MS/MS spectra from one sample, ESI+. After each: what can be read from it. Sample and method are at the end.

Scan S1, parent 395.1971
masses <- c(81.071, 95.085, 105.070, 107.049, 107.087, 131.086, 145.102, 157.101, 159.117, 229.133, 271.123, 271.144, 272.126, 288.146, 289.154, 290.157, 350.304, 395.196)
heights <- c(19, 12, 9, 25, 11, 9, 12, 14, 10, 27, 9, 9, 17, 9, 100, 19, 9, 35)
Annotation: Ion C23H27N2O4+, likely [M+H]+ of C23H26N2O4; structure open. Confidence 0.97. RT = 4.5 min.
Peaks:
81.071 C6H9+
95.085 C7H11+
105.070 C8H9+
107.049 C7H7O+
131.086 C10H11+
145.102 C11H13+
157.101 C12H13+
159.117 C12H15+
229.133 C14H17N2O+ (C9H10O3 lost)
271.144 C16H19N2O2+ (C7H8O2 lost)
272.126 C16H18NO3+ (C7H9NO lost)
289.154 C16H21N2O3+ (C7H6O lost)
395.196 C23H27N2O4+ (precursor)

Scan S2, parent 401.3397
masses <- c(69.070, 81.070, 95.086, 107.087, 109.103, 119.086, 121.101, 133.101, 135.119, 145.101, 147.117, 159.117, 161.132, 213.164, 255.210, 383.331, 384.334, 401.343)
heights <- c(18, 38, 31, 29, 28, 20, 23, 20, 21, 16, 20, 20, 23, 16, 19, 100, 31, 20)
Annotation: Ion formula C27H45O2+; adduct and structure open. Confidence 0.98. RT = 4.6 min.
Peaks:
69.070 C5H9+
81.070 C6H9+
95.086 C7H11+
119.086 C9H11+
121.101 C9H13+
133.101 C10H13+
145.101 C11H13+
147.117 C11H15+
159.117 C12H15+
161.132 C12H17+
213.164 C16H21+ (C11H24O2 lost)
255.210 C19H27+ (C8H18O2 lost)
383.331 C27H43O+ (H2O lost)
401.343 C27H45O2+ (precursor)

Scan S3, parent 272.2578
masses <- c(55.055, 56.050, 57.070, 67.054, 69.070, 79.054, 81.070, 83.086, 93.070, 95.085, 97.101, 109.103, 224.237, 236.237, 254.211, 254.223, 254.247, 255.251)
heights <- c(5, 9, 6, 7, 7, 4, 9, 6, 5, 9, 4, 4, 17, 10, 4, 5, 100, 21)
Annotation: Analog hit: SPB 17:1;O2 | [M+H]+ | delta -14.0157 | -CH2. So [M+H]+ of C16H33NO2. Likely change: one CH2 fewer (demethylated form or lower homolog). The formula is firmer than the structure. RT = 4.6 min.
Peaks:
55.055 C4H7+
56.050 C3H6N+
57.070 C4H9+
67.054 C5H7+
69.070 C5H9+
79.054 C6H7+ (C10H27NO2 lost)
81.070 C6H9+ (C10H25NO2 lost)
83.086 C6H11+ (C10H23NO2 lost)
93.070 C7H9+ (C9H25NO2 lost)
95.085 C7H11+ (C9H23NO2 lost)
97.101 C7H13+ (C9H21NO2 lost)
224.237 C15H30N+ (CH4O2 lost)
236.237 C16H30N+ (2 H2O lost)
254.247 C16H32NO+ (H2O lost)

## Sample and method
Sample origin: Mus musculus
Instrument: Q-Exactive
Preparation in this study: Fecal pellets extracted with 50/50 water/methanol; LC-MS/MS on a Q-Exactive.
Medium: high-fat diet
Cage: 6
Setting: In chamber
Dose: 6 weeks
Time: collection 7
Latitude and longitude as deposited: 32.84 N, 117.26 W
Treatment: intermittent hypoxia (IHH)
Extract: 50/50 water/methanol
Material: feces
Genotype: LDLR knockout
Dataset: Mouse Fecal Metabolites
Repository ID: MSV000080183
